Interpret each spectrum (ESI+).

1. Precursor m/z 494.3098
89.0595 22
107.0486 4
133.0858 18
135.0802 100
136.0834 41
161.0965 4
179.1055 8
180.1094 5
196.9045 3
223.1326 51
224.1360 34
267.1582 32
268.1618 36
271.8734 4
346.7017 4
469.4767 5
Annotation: Ion C27H44NO7+, likely [M+NH4]+ of C27H40O7; structure open. Retention time: 3.9 min.
Annotated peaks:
135.0802: C9H11O+
161.0965: C11H13O+
179.1055: C11H15O2+
223.1326: C13H19O3+
267.1582: C15H23O4+

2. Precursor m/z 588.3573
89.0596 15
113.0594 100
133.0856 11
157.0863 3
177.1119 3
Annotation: Ion formula C26H54NO13+; adduct and structure open. Retention time: 3.1 min.
Annotated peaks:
89.0596: C4H9O2+
113.0594: C6H9O2+
133.0856: C6H13O3+

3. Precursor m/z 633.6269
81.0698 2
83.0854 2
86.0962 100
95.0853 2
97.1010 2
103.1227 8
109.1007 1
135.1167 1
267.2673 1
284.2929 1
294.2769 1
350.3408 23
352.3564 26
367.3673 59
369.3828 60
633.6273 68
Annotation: Ion C41H81N2O2+, likely [M+H]+ of C41H80N2O2; structure open. Class: Fatty Acyls. Retention time: 8.0 min.
Possible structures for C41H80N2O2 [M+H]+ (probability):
CCCCCCCCC=CCCCCCCCC(=O)NCCCCCNC(=O)CCCCCCCCCCCCCCCCC (in silico): 0.20
none of these: 0.80
Annotated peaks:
86.0962: C5H12N+
103.1227: C5H15N2+
350.3408: C23H44NO+
352.3564: C23H46NO+
367.3673: C23H47N2O+
369.3828: C23H49N2O+
633.6273: precursor

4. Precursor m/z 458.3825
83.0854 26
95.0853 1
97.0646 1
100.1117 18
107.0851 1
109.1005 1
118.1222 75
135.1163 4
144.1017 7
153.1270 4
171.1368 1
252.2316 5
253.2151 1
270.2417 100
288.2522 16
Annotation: Ion formula C26H52NO5+; adduct and structure open. Class: Fatty Acyls. Retention time: 6.0 min.
Annotated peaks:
83.0854: C6H11+
100.1117: C6H14N+
118.1222: C6H16NO+
135.1163: C10H15+
144.1017: C7H14NO2+
153.1270: C10H17O+
252.2316: C16H30NO+
270.2417: C16H32NO2+
288.2522: C16H34NO3+

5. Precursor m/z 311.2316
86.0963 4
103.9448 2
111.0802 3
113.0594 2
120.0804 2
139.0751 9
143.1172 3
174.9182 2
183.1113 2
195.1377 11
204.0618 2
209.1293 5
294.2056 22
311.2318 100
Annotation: Ion formula C17H31N2O3+; adduct and structure open. Retention time: 2.4 min.
Annotated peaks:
86.0963: C5H12N+
111.0802: C7H11O+
113.0594: C6H9O2+
120.0804: C8H10N+
139.0751: C8H11O2+
143.1172: C7H15N2O+
183.1113: C9H15N2O2+
195.1377: C12H19O2+
294.2056: C17H28NO3+
311.2318: precursor

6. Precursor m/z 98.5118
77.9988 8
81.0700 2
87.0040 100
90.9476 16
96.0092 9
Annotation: Unassigned. Retention time: 2.4 min.

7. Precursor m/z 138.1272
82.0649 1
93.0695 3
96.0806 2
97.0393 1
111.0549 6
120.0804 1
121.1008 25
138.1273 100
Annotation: Ion formula C9H16N+; adduct and structure open. Retention time: 7.2 min.
Annotated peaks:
82.0649: C5H8N+
93.0695: C7H9+
96.0806: C6H10N+
121.1008: C9H13+
138.1273: precursor

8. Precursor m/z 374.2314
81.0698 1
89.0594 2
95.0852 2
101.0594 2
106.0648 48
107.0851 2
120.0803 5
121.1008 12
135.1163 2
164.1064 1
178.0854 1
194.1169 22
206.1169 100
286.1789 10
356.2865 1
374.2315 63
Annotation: Ion formula C22H32NO4+; adduct and structure open. Retention time: 5.5 min.
Annotated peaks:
106.0648: C7H8N+
120.0803: C8H10N+
121.1008: C9H13+
194.1169: C11H16NO2+
206.1169: C12H16NO2+
286.1789: C18H24NO2+
374.2315: precursor

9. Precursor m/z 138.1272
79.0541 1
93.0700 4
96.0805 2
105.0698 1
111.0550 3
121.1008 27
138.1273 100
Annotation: Ion formula C9H16N+; adduct and structure open. Retention time: 8.5 min.
Annotated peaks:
93.0700: C7H9+
96.0805: C6H10N+
121.1008: C9H13+
138.1273: precursor

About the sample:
Species: Homo sapiens
Instrument: Q Exactive
Preparation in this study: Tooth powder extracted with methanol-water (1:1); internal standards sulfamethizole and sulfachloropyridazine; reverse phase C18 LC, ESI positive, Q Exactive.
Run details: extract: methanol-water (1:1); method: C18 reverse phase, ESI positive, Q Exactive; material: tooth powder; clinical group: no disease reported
Project: phase2 1000 teeth
